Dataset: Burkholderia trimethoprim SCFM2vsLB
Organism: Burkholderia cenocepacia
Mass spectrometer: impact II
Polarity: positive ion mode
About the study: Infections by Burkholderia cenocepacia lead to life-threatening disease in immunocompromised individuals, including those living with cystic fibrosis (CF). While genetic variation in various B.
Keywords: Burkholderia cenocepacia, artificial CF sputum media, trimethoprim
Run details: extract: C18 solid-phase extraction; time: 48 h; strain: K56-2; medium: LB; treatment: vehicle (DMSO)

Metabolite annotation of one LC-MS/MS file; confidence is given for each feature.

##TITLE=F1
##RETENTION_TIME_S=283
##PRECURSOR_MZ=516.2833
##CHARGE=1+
(70.065 50) = C4H8N+ | (86.096 34) = C5H12N+ | (104.053 8) = C4H10NS+ | (153.102 72) = C8H13N2O+ | (172.116 12) = C9H18NS+
(201.105 82) = C9H17N2OS+ | (217.136 26) = C10H21N2OS+ | (229.101 32) | (288.192 14) | (516.285 100) = C23H42N5O6S+ (precursor)
$$$$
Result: C23H42N5O6S+; most likely C23H41N5O6S as [M+H]+. No structure assigned. Likely class: Polypeptides. Estimated probability 1.00.
Possible structures for C23H41N5O6S [M+H]+ (probability): CSCCC(NC(=O)C1CCCN1)C(=O)NC(CC(C)C)C(=O)NCC(=O)NC(C(=O)O)C(C)C (in silico): 0.13 | CCC(C)C(NC(=O)C(CCSC)NC(=O)C1CCCN1)C(=O)NCC(=O)NC(C(=O)O)C(C)C (in silico): 0.03 | something else: 0.84

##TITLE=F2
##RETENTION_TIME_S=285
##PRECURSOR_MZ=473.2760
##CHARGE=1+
(70.065 47) = C4H8N+ | (86.096 13) = C5H12N+ | (120.080 13) = C8H10N+ | (183.149 4) | (217.133 16) = C13H17N2O+
(229.154 100) = C11H21N2O3+ | (243.134 8) = C11H19N2O4+ | (245.128 9) = C14H17N2O2+ | (263.142 4) = C19H19O+ | (473.276 38) = C25H37N4O5+ (precursor)
$$$$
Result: C25H37N4O5+; most likely C25H36N4O5 as [M+H]+. No structure assigned. Likely class: Polypeptides. Estimated probability 0.94.
Possible structures for C25H36N4O5 [M+H]+ (probability): CCC(C)C(NC(=O)C1CCCN1C(=O)C(Cc1ccccc1)NC(=O)C1CCCN1)C(=O)O (in silico): 0.16 | CC(C)CC(NC(=O)C1CCCN1C(=O)C(Cc1ccccc1)NC(=O)C1CCCN1)C(=O)O (in silico): 0.05 | something else: 0.79

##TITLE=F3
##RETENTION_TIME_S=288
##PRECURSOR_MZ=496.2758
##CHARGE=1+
(70.065 100) = C4H8N+ | (86.096 14) = C5H12N+ | (169.060 9) = C7H9N2O3+ | (183.149 58) = C10H19N2O+ | (215.138 15) = C10H19N2O3+
(266.114 23) = C12H16N3O4+ | (351.202 83) | (379.197 54) = C18H27N4O5+ | (478.267 13) = C23H36N5O6+ | (496.276 36) = C23H38N5O7+ (precursor)
$$$$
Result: C23H38N5O7+; most likely C23H37N5O7 as [M+H]+. No structure assigned. Likely class: Polypeptides. Estimated probability 0.91.
Possible structures for C23H37N5O7 [M+H]+ (probability): CCC(C)C(NC(=O)C1CCCN1C(=O)CNC(=O)C1CCC(=O)N1)C(=O)NC(C(=O)O)C(C)C (in silico): 0.08 | CC(C)CC(NC(=O)C1CCCN1C(=O)CNC(=O)C1CCC(=O)N1)C(=O)NC(C(=O)O)C(C)C (in silico): 0.06 | something else: 0.86

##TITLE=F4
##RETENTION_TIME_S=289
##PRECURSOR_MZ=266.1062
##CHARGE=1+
(134.046 26) = C5H4N5+ | (182.049 100) = C6H8N5S+ | (266.107 89) = C11H16N5OS+ (precursor)
$$$$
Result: C11H16N5OS+; most likely C11H15N5OS as [M+H]+. No structure assigned. Estimated probability 0.99.
Possible structures for C11H15N5OS [M+H]+ (probability): CSc1nc(NCC=C(C)CO)c2[nH]cnc2n1: 0.30 | 2-methylsulfanyl-9-(oxan-2-yl)purin-6-amine, CSc1nc(N)c2ncn(C3CCCCO3)c2n1: 0.09 | CSc1nc(N)nc2c1ncn2C1CCCCO1 (in silico): 0.04 | something else: 0.57

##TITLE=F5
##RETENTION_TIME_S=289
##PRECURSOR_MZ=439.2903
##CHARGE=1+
(70.065 39) = C4H8N+ | (86.096 7) = C5H12N+ | (116.070 3) | (183.149 27) = C10H19N2O+ | (211.144 14) = C11H19N2O2+
(229.154 100) = C11H21N2O3+ | (230.157 13) | (324.228 5) = C17H30N3O3+ | (439.291 55) = C22H39N4O5+ (precursor)
$$$$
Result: C22H39N4O5+; most likely C22H38N4O5 as [M+H]+. No structure assigned. Likely class: Polypeptides. Estimated probability 0.96.
Possible structures for C22H38N4O5 [M+H]+ (probability): CC(C)CC(N)C(=O)N1CCCC1C(=O)N1CCCC1C(=O)NC(CC(C)C)C(=O)O: 0.04 | CCC(C)C(NC(=O)C1CCCN1C(=O)C1CCCN1C(=O)C(N)CC(C)C)C(=O)O (in silico): 0.04 | CCC(C)C(N)C(=O)N1CCCC1C(=O)N1CCCC1C(=O)NC(C(=O)O)C(C)CC (in silico): 0.03 | CCC(C)C(N)C(=O)N1CCCC1C(=O)N1CCCC1C(=O)NC(CC(C)C)C(=O)O (in silico): 0.03 | something else: 0.86

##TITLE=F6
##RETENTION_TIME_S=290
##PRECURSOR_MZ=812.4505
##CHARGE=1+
(197.128 15) = C10H17N2O2+ | (214.155 22) = C10H20N3O2+ | (229.154 46) | (242.149 38) | (354.167 18)
(371.193 63) | (376.223 15) | (439.291 43) | (583.344 17) | (812.450 100) = C36H62N9O12+ (precursor)
$$$$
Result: C36H62N9O12+; most likely C36H61N9O12 as [M+H]+. No structure assigned. Likely class: Carboxylic acids and derivatives. Estimated probability 0.91.

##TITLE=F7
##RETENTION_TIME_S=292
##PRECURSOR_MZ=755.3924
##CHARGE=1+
(70.065 17) = C4H8N+ | (86.096 19) = C5H12N+ | (167.081 9) = C8H11N2O2+ | (184.107 16) = C8H14N3O2+ | (212.102 58) = C9H14N3O3+
(229.154 100) | (230.157 13) | (309.146 8) | (440.249 27) | (755.392 65) = C33H55N8O12+ (precursor)
$$$$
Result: C33H55N8O12+; most likely C33H54N8O12 as [M+H]+. No structure assigned. Estimated probability 0.96.

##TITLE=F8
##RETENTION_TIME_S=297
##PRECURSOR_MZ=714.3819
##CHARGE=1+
(70.065 18) = C4H8N+ | (155.081 39) = C7H11N2O2+ | (183.149 34) = C10H19N2O+ | (211.144 21) = C11H19N2O2+ | (217.133 27) = C13H17N2O+
(252.134 18) = C12H18N3O3+ | (316.186 24) | (337.223 38) | (470.261 24) | (714.381 100) = C35H52N7O9+ (precursor)
$$$$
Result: C35H52N7O9+; most likely C35H51N7O9 as [M+H]+. No structure assigned. Likely class: Polypeptides. Estimated probability 0.98.
